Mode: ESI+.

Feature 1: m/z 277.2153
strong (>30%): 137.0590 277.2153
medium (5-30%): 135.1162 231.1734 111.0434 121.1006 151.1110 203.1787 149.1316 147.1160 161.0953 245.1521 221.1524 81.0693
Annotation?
Ion formula C18H29O2+; adduct and structure open. (p = 1.00). Retention 9.0 min.
Peak formulas, by exact mass: 81.0693 C6H9+ | 111.0434 C6H7O2+ | 121.1006 C9H13+ | 135.1162 C10H15+ | 137.0590 C8H9O2+ | 147.1160 C11H15+ | 149.1316 C11H17+ | 151.1110 C10H15O+ | 161.0953 C11H13O+ | 203.1787 C15H23+ (C3H6O2 lost) | 221.1524 C14H21O2+ (C4H8 lost) | 231.1734 C16H23O+ (C2H6O lost) | 277.2153 C18H29O2+ precursor

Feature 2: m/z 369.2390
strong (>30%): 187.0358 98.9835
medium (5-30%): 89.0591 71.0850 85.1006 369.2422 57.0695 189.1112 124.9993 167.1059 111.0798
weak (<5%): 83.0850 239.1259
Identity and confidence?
Likely formula C17H37O6P ([M+H]+, ion C17H38O6P+). (p = 0.92). Retention 9.2 min.
Peak formulas, by exact mass: 57.0695 C4H9+ | 71.0850 C5H11+ | 83.0850 C6H11+ | 85.1006 C6H13+ | 89.0591 C4H9O2+ | 98.9835 H4O4P+ | 111.0798 C7H11O+ | 124.9993 C2H6O4P+ | 167.1059 C10H15O2+ | 187.0358 C4H12O6P+
Candidates for C17H37O6P [M+H]+, with the chance of each: 2-(2-tridecoxyethoxy)ethyl dihydrogen phosphate, CCCCCCCCCCCCCOCCOCCOP(=O)(O)O: 23% | 2-[2-(11-methyldodecoxy)ethoxy]ethyl dihydrogen phosphate, CC(C)CCCCCCCCCCOCCOCCOP(=O)(O)O: 13% | something else: 64%

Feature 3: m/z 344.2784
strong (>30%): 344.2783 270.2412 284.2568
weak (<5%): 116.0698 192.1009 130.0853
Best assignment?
Ion formula C19H38NO4+; adduct and structure open. (p = 1.00). Retention 8.1 min.
Peak formulas, by exact mass: 116.0698 C5H10NO2+ | 130.0853 C6H12NO2+ | 270.2412 C16H32NO2+ (C3H6O2 lost) | 284.2568 C17H34NO2+ (C2H4O2 lost) | 344.2783 C19H38NO4+ precursor

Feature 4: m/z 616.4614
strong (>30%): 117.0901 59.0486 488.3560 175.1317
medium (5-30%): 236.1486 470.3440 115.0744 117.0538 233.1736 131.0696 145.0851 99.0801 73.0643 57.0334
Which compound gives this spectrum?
Ion formula C30H66NO11+; adduct and structure open. (p = 0.97). Retention 8.4 min.
Peak formulas, by exact mass: 57.0334 C3H5O+ | 59.0486 C3H7O+ | 73.0643 C4H9O+ | 99.0801 C6H11O+ | 115.0744 C6H11O2+ | 117.0538 C5H9O3+ | 117.0901 C6H13O2+ | 131.0696 C6H11O3+ | 145.0851 C7H13O3+ | 175.1317 C9H19O3+ | 233.1736 C12H25O4+ | 236.1486 C10H22NO5+

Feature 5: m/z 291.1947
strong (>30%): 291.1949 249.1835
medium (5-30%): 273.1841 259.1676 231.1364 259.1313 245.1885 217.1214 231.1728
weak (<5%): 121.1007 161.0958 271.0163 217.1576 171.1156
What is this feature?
Ion formula C18H27O3+; adduct and structure open. (p = 0.99). Retention 9.1 min.
Peak formulas, by exact mass: 121.1007 C9H13+ | 161.0958 C11H13O+ | 171.1156 C13H15+ | 217.1214 C14H17O2+ (C4H10O lost) | 217.1576 C15H21O+ (C3H6O2 lost) | 231.1364 C15H19O2+ (C3H8O lost) | 231.1728 C16H23O+ (C2H4O2 lost) | 245.1885 C17H25O+ (CH2O2 lost) | 249.1835 C16H25O2+ (C2H2O lost) | 259.1676 C17H23O2+ (CH4O lost) | 291.1949 C18H27O3+ precursor

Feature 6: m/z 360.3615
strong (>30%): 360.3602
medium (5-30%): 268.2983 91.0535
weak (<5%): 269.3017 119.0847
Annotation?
Cetalkonium, CCCCCCCCCCCCCCCC[N+](C)(C)Cc1ccccc1 or a close isomer (C25H46N, [M]+). (p = 0.97). Retention 9.6 min.
Peak formulas, by exact mass: 91.0535 C7H7+ | 119.0847 C9H11+ | 268.2983 C18H38N+ (C7H8 lost) | 360.3602 C25H46N+ precursor
Candidates for C25H46N [M]+, with the chance of each: Cetalkonium, CCCCCCCCCCCCCCCC[N+](C)(C)Cc1ccccc1: 97% | something else: 3%

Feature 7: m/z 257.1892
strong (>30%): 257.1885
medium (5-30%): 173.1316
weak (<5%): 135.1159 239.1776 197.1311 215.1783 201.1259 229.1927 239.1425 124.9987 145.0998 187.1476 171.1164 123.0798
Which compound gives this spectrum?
Ion formula C18H25O+; adduct and structure open. (p = 1.00). Retention 9.9 min.
Peak formulas, by exact mass: 123.0798 C8H11O+ | 135.1159 C10H15+ | 145.0998 C11H13+ | 171.1164 C13H15+ (C5H10O lost) | 173.1316 C13H17+ (C5H8O lost) | 187.1476 C14H19+ (C4H6O lost) | 197.1311 C15H17+ (C3H8O lost) | 201.1259 C14H17O+ (C4H8 lost) | 215.1783 C16H23+ (C2H2O lost) | 229.1927 C17H25+ (CO lost) | 239.1776 C18H23+ (H2O lost) | 257.1885 C18H25O+ precursor

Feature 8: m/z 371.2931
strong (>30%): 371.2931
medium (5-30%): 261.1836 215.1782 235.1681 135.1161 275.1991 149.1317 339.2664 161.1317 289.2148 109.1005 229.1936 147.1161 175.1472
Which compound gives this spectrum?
Ion formula C25H39O2+; adduct and structure open. (p = 1.00). Retention 9.8 min.
Peak formulas, by exact mass: 109.1005 C8H13+ | 135.1161 C10H15+ | 147.1161 C11H15+ | 149.1317 C11H17+ | 161.1317 C12H17+ | 175.1472 C13H19+ | 215.1782 C16H23+ | 229.1936 C17H25+ | 235.1681 C15H23O2+ | 261.1836 C17H25O2+ | 275.1991 C18H27O2+ (C7H12 lost) | 289.2148 C19H29O2+ (C6H10 lost) | 339.2664 C24H35O+ (CH4O lost) | 371.2931 C25H39O2+ precursor

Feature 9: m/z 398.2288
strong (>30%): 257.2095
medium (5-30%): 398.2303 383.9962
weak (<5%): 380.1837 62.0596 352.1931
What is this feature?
Fragments are those of a lysophosphatidylethanolamine. Mass fits LPE 12:0, C17H36NO7P, as [M+H]+. Retention 7.7 min.
Peak formulas, by exact mass: 62.0596 C2H8NO+ | 257.2095 C15H29O3+ | 398.2303 C17H37NO7P+ precursor

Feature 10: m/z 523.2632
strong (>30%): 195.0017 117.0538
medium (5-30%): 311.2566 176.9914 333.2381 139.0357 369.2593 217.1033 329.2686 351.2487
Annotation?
Likely formula C22H45O10P ([M+Na]+, ion C22H45NaO10P+). (p = 0.96). Retention 9.0 min.
Peak formulas, by exact mass: 117.0538 C5H9O3+ | 139.0357 C5H8NaO3+ | 176.9914 C3H7NaO5P+ | 195.0017 C3H9NaO6P+ | 217.1033 C8H18NaO5+ | 311.2566 C19H35O3+ | 351.2487 C19H36NaO4+ | 369.2593 C19H38NaO5+

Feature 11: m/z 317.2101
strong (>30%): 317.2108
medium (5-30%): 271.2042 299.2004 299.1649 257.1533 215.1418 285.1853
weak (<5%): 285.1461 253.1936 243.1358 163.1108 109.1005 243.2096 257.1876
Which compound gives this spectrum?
Likely formula C20H28O3 ([M+H]+, ion C20H29O3+). (p = 0.90). Retention 9.0 min.
Peak formulas, by exact mass: 109.1005 C8H13+ | 163.1108 C11H15O+ | 215.1418 C15H19O+ | 243.1358 C16H19O2+ (C4H10O lost) | 243.2096 C18H27+ (C2H2O3 lost) | 253.1936 C19H25+ (CH2O2 + H2O lost) | 257.1876 C18H25O+ (C2H4O2 lost) | 271.2042 C19H27O+ (CH2O2 lost) | 317.2108 C20H29O3+ precursor
Candidates for C20H28O3 [M+H]+, with the chance of each: 7-oxo-13-epi-pimara-8,15-dien-18-oic acid, C=CC1(C)CCC2=C(C1)C(=O)CC1C(C)(C(=O)O)CCCC21C: 6% | C=CC1(C)CCC2=C(CCC3C(C)(C(=O)O)CCCC23C)C1=O: 6% | C=CC1(C)CC2CCC3C(C)(C(=O)O)CCCC3(C)C2=CC1=O: 3% | something else: 85%

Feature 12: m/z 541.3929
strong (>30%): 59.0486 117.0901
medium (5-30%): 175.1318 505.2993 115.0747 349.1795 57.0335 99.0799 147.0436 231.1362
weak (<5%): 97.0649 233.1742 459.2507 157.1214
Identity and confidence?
[M+H]+ of C27H56O10. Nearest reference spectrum PPG (9), CC(O)COC(C)COC(C)COC(C)COC(C)COC(C)COC(C)COC(C)COC(C)CO; the fit is partial, so an isomer is as likely. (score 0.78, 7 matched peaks). Retention 7.7 min.
Peak formulas, by exact mass: 57.0335 C3H5O+ | 59.0486 C3H7O+ | 99.0799 C6H11O+ | 115.0747 C6H11O2+ | 117.0901 C6H13O2+ | 175.1318 C9H19O3+

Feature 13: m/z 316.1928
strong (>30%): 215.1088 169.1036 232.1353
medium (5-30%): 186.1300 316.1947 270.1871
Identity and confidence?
Likely formula C16H29NO3S ([M+H]+, ion C16H30NO3S+). (p = 0.93). Retention 8.8 min.
Peak formulas, by exact mass: 169.1036 C10H17S+ | 186.1300 C10H20NS+ | 215.1088 C11H19O2S+ | 232.1353 C11H22NO2S+ (C5H8O lost) | 270.1871 C15H28NOS+ (CH2O2 lost) | 316.1947 C16H30NO3S+ precursor

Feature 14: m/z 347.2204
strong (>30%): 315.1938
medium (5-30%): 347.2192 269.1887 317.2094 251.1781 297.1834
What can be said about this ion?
Likely formula C21H30O4 ([M+H]+, ion C21H31O4+). (p = 0.94). Retention 8.5 min.
Peak formulas, by exact mass: 251.1781 C19H23+ (C2H8O4 lost) | 269.1887 C19H25O+ (C2H6O3 lost) | 297.1834 C20H25O2+ (CH6O2 lost) | 315.1938 C20H27O3+ (CH4O lost) | 317.2094 C20H29O3+ (CH2O lost) | 347.2192 C21H31O4+ precursor

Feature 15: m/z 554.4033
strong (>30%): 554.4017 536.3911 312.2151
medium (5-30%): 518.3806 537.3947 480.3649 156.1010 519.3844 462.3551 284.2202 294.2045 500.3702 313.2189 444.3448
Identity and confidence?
Likely formula C31H55NO7 ([M+H]+, ion C31H56NO7+). (p = 0.75). Retention 7.2 min.
Peak formulas, by exact mass: 156.1010 C8H14NO2+ | 284.2202 C16H30NO3+ | 294.2045 C17H28NO3+ | 312.2151 C17H30NO4+ | 444.3448 C28H46NO3+ | 462.3551 C28H48NO4+ (C3H8O3 lost) | 480.3649 C28H50NO5+ (C3H6O2 lost) | 500.3702 C31H50NO4+ (3 H2O lost) | 518.3806 C31H52NO5+ (2 H2O lost) | 536.3911 C31H54NO6+ (H2O lost) | 554.4017 C31H56NO7+ precursor

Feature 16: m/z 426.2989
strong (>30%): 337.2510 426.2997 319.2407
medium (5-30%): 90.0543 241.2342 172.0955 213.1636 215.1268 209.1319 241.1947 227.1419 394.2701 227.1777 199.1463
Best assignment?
Likely formula C27H43NO5 ([M+H-2H2O]+, ion C27H40NO3+). (p = 0.92). Retention 7.4 min.
Peak formulas, by exact mass: 90.0543 C3H8NO2+ | 172.0955 C8H14NO3+ | 199.1463 C15H19+ | 209.1319 C16H17+ | 227.1419 C16H19O+ | 227.1777 C17H23+ | 319.2407 C24H31+ | 337.2510 C24H33O+ (C3H7NO2 lost) | 394.2701 C26H36NO2+ (CH4O lost) | 426.2997 C27H40NO3+ precursor

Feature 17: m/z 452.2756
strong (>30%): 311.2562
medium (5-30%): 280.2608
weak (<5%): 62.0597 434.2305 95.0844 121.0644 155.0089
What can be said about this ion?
LPE 16:1, C21H42NO7P, [M+H]+; lysophosphatidylethanolamine by its class-specific fragments. Retention 8.8 min.
Peak formulas, by exact mass: 62.0597 C2H8NO+ | 95.0844 C7H11+ | 121.0644 C8H9O+ | 155.0089 C3H8O5P+ | 280.2608 C18H34NO+ | 311.2562 C19H35O3+

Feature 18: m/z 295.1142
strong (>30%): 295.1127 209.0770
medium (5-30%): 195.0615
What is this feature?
Likely formula C13H20O6 ([M+Na]+, ion C13H20NaO6+). (p = 0.99). Retention 7.5 min.
Peak formulas, by exact mass: 195.0615 C8H12NaO4+ | 209.0770 C9H14NaO4+ (C4H6O2 lost) | 295.1127 C13H20NaO6+ precursor
Candidates for C13H20O6 [M+Na]+, with the chance of each: CCC1CC(=O)OC(C)CC(=O)OC(C)CC(=O)O1: 17% | CC1CCC(=O)OC(C)CC(=O)OC(C)CC(=O)O1 (in silico): 11% | something else: 72%

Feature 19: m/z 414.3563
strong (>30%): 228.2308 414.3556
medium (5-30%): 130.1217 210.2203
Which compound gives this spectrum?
Ion formula C24H48NO4+; adduct and structure open. (p = 0.98). Retention 8.5 min.
Peak formulas, by exact mass: 130.1217 C7H16NO+ | 210.2203 C14H28N+ | 228.2308 C14H30NO+ | 414.3556 C24H48NO4+ precursor

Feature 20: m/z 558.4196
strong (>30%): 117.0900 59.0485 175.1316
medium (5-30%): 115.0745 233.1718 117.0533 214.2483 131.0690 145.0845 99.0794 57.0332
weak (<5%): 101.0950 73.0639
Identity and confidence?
Best structure, with high confidence: PPG (9), CC(O)COC(C)COC(C)COC(C)COC(C)COC(C)COC(C)COC(C)COC(C)CO (C27H56O10, [M+NH4]+). Likely class: Organooxygen compounds. (p = 0.93). Retention 7.8 min.
Peak formulas, by exact mass: 57.0332 C3H5O+ | 59.0485 C3H7O+ | 73.0639 C4H9O+ | 99.0794 C6H11O+ | 101.0950 C6H13O+ | 115.0745 C6H11O2+ | 117.0533 C5H9O3+ | 117.0900 C6H13O2+ | 131.0690 C6H11O3+ | 145.0845 C7H13O3+ | 175.1316 C9H19O3+
Candidates for C27H56O10 [M+NH4]+, with the chance of each: PPG (9), CC(O)COC(C)COC(C)COC(C)COC(C)COC(C)COC(C)COC(C)COC(C)CO: 93% | something else: 7%

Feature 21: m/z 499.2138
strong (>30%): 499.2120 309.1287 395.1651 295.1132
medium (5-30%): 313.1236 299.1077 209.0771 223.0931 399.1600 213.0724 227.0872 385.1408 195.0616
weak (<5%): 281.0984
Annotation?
Likely formula C22H36O11 ([M+Na]+, ion C22H36NaO11+). (p = 0.96). Retention 8.0 min.
Peak formulas, by exact mass: 195.0616 C8H12NaO4+ | 209.0771 C9H14NaO4+ | 213.0724 C8H14NaO5+ | 223.0931 C10H16NaO4+ | 227.0872 C9H16NaO5+ | 281.0984 C12H18NaO6+ | 295.1132 C13H20NaO6+ | 299.1077 C12H20NaO7+ | 309.1287 C14H22NaO6+ | 313.1236 C13H22NaO7+ | 395.1651 C18H28NaO8+ | 399.1600 C17H28NaO9+ | 499.2120 C22H36NaO11+ precursor

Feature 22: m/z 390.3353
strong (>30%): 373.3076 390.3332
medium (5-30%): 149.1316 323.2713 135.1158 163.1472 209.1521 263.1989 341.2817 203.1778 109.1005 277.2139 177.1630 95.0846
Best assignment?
Ion formula C25H44NO2+; adduct and structure open. (p = 1.00). Retention 8.5 min.
Peak formulas, by exact mass: 95.0846 C7H11+ | 109.1005 C8H13+ | 135.1158 C10H15+ | 149.1316 C11H17+ | 163.1472 C12H19+ | 177.1630 C13H21+ | 203.1778 C15H23+ | 209.1521 C13H21O2+ | 263.1989 C17H27O2+ | 277.2139 C18H29O2+ | 323.2713 C24H35+ (CH9NO2 lost) | 341.2817 C24H37O+ (CH7NO lost) | 373.3076 C25H41O2+ (NH3 lost) | 390.3332 C25H44NO2+ precursor

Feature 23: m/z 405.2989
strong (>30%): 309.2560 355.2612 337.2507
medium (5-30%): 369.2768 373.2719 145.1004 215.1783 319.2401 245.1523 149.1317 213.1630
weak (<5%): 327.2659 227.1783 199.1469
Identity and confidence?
[M+H]+ of methyl (3alpha)-3-hydroxy-12-oxocholan-24-oate (C25H40O4); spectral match. COC(=O)CCC(C)C1CCC2C3CCC4CC(O)CCC4(C)C3CC(=O)C12C. Retention 9.5 min.
Peak formulas, by exact mass: 145.1004 C11H13+ | 149.1317 C11H17+ | 199.1469 C15H19+ | 213.1630 C16H21+ | 215.1783 C16H23+ | 227.1783 C17H23+ | 245.1523 C16H21O2+ | 309.2560 C23H33+ (C2H8O4 lost) | 319.2401 C24H31+ (CH10O4 lost) | 327.2659 C23H35O+ (C2H6O3 lost) | 337.2507 C24H33O+ (CH8O3 lost) | 355.2612 C24H35O2+ (CH6O2 lost) | 369.2768 C25H37O2+ (2 H2O lost) | 373.2719 C24H37O3+ (CH4O lost)

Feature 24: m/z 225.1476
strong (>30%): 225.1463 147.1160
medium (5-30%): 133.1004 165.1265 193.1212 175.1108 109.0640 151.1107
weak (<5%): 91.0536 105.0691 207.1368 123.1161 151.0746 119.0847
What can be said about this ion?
Likely formula C13H20O3 ([M+H]+, ion C13H21O3+). (p = 0.99). Retention 7.9 min.
Peak formulas, by exact mass: 91.0536 C7H7+ | 105.0691 C8H9+ | 109.0640 C7H9O+ | 119.0847 C9H11+ | 123.1161 C9H15+ | 133.1004 C10H13+ (C3H8O3 lost) | 147.1160 C11H15+ (C2H6O3 lost) | 151.0746 C9H11O2+ (C4H10O lost) | 151.1107 C10H15O+ (C3H6O2 lost) | 165.1265 C11H17O+ (C2H4O2 lost) | 175.1108 C12H15O+ (CH6O2 lost) | 193.1212 C12H17O2+ (CH4O lost) | 207.1368 C13H19O2+ (H2O lost) | 225.1463 C13H21O3+ precursor
Candidates for C13H20O3 [M+H]+, with the chance of each: Methyl jasmonate, CCC=CCC1C(=O)CCC1CC(=O)OC: 21% | something else: 79%

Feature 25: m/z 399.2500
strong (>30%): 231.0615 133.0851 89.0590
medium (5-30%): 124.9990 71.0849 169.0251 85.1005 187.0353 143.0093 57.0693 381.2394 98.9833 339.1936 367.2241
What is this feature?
Likely formula C18H39O7P ([M+H]+, ion C18H40O7P+). (p = 0.95). Retention 8.9 min.
Peak formulas, by exact mass: 57.0693 C4H9+ | 71.0849 C5H11+ | 85.1005 C6H13+ | 89.0590 C4H9O2+ | 98.9833 H4O4P+ | 124.9990 C2H6O4P+ | 133.0851 C6H13O3+ | 143.0093 C2H8O5P+ | 169.0251 C4H10O5P+ | 187.0353 C4H12O6P+ | 231.0615 C6H16O7P+
Candidates for C18H39O7P [M+H]+, with the chance of each: 2-[2-(2-dodecoxyethoxy)ethoxy]ethyl dihydrogen phosphate, CCCCCCCCCCCCOCCOCCOCCOP(=O)(O)O: 39% | something else: 61%

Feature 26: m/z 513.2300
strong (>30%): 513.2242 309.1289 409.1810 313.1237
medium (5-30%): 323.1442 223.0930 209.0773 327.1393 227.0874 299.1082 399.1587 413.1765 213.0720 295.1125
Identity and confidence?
Likely formula C23H38O11 ([M+Na]+, ion C23H38NaO11+). (p = 0.92). Retention 8.4 min.
Peak formulas, by exact mass: 209.0773 C9H14NaO4+ | 213.0720 C8H14NaO5+ | 223.0930 C10H16NaO4+ | 227.0874 C9H16NaO5+ | 295.1125 C13H20NaO6+ | 299.1082 C12H20NaO7+ | 309.1289 C14H22NaO6+ | 313.1237 C13H22NaO7+ | 323.1442 C15H24NaO6+ | 327.1393 C14H24NaO7+ | 399.1587 C17H28NaO9+ | 409.1810 C19H30NaO8+ | 513.2242 C23H38NaO11+ precursor

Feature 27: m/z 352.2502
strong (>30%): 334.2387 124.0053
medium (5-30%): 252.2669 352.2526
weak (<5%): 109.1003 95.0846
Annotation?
Likely formula C17H37NO4S ([M+H]+, ion C17H38NO4S+). (p = 0.99). Retention 8.7 min.
Peak formulas, by exact mass: 95.0846 C7H11+ | 109.1003 C8H13+ | 124.0053 C2H6NO3S+ | 252.2669 C17H34N+ (H4O4S lost) | 334.2387 C17H36NO3S+ (H2O lost) | 352.2526 C17H38NO4S+ precursor
Candidates for C17H37NO4S [M+H]+, with the chance of each: Capnine, CC(C)CCCCCCCCCCCC(O)C(N)CS(=O)(=O)O: 30% | CCCCCCCCCCCCCCC(O)C(N)CS(=O)(=O)O (in silico): 8% | something else: 62%

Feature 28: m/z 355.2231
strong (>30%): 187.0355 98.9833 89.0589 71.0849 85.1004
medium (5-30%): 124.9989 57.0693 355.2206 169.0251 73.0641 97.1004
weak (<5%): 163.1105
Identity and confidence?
Likely formula C16H35O6P ([M+H]+, ion C16H36O6P+). (p = 0.99). Retention 9.3 min.
Peak formulas, by exact mass: 57.0693 C4H9+ | 71.0849 C5H11+ | 73.0641 C4H9O+ | 85.1004 C6H13+ | 89.0589 C4H9O2+ | 97.1004 C7H13+ | 98.9833 H4O4P+ | 124.9989 C2H6O4P+ | 163.1105 C11H15O+ | 169.0251 C4H10O5P+ | 187.0355 C4H12O6P+ | 355.2206 C16H36O6P+ precursor
Candidates for C16H35O6P [M+H]+, with the chance of each: 2-(2-dodecoxyethoxy)ethyl dihydrogen phosphate, CCCCCCCCCCCCOCCOCCOP(=O)(O)O: 46% | something else: 54%

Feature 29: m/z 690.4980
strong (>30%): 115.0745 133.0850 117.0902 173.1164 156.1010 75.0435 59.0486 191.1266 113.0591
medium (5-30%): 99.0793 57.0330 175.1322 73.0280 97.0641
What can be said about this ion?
Ion formula C33H72NO13+; adduct and structure open. (p = 0.93). Retention 7.6 min.
Peak formulas, by exact mass: 57.0330 C3H5O+ | 59.0486 C3H7O+ | 73.0280 C3H5O2+ | 75.0435 C3H7O2+ | 97.0641 C6H9O+ | 99.0793 C6H11O+ | 113.0591 C6H9O2+ | 115.0745 C6H11O2+ | 117.0902 C6H13O2+ | 133.0850 C6H13O3+ | 156.1010 C8H14NO2+ | 173.1164 C9H17O3+ | 175.1322 C9H19O3+ | 191.1266 C9H19O4+

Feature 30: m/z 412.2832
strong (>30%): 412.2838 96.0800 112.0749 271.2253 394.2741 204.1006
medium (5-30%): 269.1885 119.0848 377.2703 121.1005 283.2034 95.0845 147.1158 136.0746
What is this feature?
Ion formula C26H38NO3+; adduct and structure open. (p = 0.99). Retention 8.2 min.
Peak formulas, by exact mass: 95.0845 C7H11+ | 96.0800 C6H10N+ | 112.0749 C6H10NO+ | 119.0848 C9H11+ | 121.1005 C9H13+ | 136.0746 C8H10NO+ | 147.1158 C11H15+ | 204.1006 C12H14NO2+ | 269.1885 C19H25O+ | 271.2253 C16H31O3+ | 283.2034 C20H27O+ | 412.2838 C26H38NO3+ precursor

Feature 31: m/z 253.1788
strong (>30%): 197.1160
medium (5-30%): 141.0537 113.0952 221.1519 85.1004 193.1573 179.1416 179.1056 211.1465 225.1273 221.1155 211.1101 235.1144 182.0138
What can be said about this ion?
Ion formula C15H25O3+; adduct and structure open. (p = 1.00). Retention 8.9 min.
Peak formulas, by exact mass: 85.1004 C6H13+ | 113.0952 C7H13O+ | 141.0537 C7H9O3+ | 179.1056 C11H15O2+ (C4H10O lost) | 179.1416 C12H19O+ (C3H6O2 lost) | 193.1573 C13H21O+ (C2H4O2 lost) | 197.1160 C11H17O3+ (C4H8 lost) | 221.1519 C14H21O2+ (CH4O lost)

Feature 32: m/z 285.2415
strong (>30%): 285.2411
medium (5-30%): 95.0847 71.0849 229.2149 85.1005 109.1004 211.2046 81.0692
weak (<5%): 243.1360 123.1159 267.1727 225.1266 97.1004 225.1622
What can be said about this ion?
Ion formula C17H33O3+; adduct and structure open. (p = 1.00). Retention 9.1 min.
Peak formulas, by exact mass: 71.0849 C5H11+ | 81.0692 C6H9+ | 85.1005 C6H13+ | 95.0847 C7H11+ | 97.1004 C7H13+ | 109.1004 C8H13+ | 123.1159 C9H15+ | 211.2046 C14H27O+ (C3H6O2 lost) | 229.2149 C14H29O2+ (C3H4O lost) | 285.2411 C17H33O3+ precursor

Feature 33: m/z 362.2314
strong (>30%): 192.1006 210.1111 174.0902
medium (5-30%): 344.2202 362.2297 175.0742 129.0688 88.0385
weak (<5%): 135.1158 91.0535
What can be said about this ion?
Likely formula C21H31NO4 ([M+H]+, ion C21H32NO4+). (p = 0.72). Retention 8.1 min.
Peak formulas, by exact mass: 88.0385 C3H6NO2+ | 91.0535 C7H7+ | 129.0688 C10H9+ | 135.1158 C10H15+ | 174.0902 C11H12NO+ | 175.0742 C11H11O2+ | 192.1006 C11H14NO2+ | 210.1111 C11H16NO3+ | 344.2202 C21H30NO3+ (H2O lost) | 362.2297 C21H32NO4+ precursor

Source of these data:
Source given for the study: environmental samples
Instrument: LTQ Orbitrap Elite
Run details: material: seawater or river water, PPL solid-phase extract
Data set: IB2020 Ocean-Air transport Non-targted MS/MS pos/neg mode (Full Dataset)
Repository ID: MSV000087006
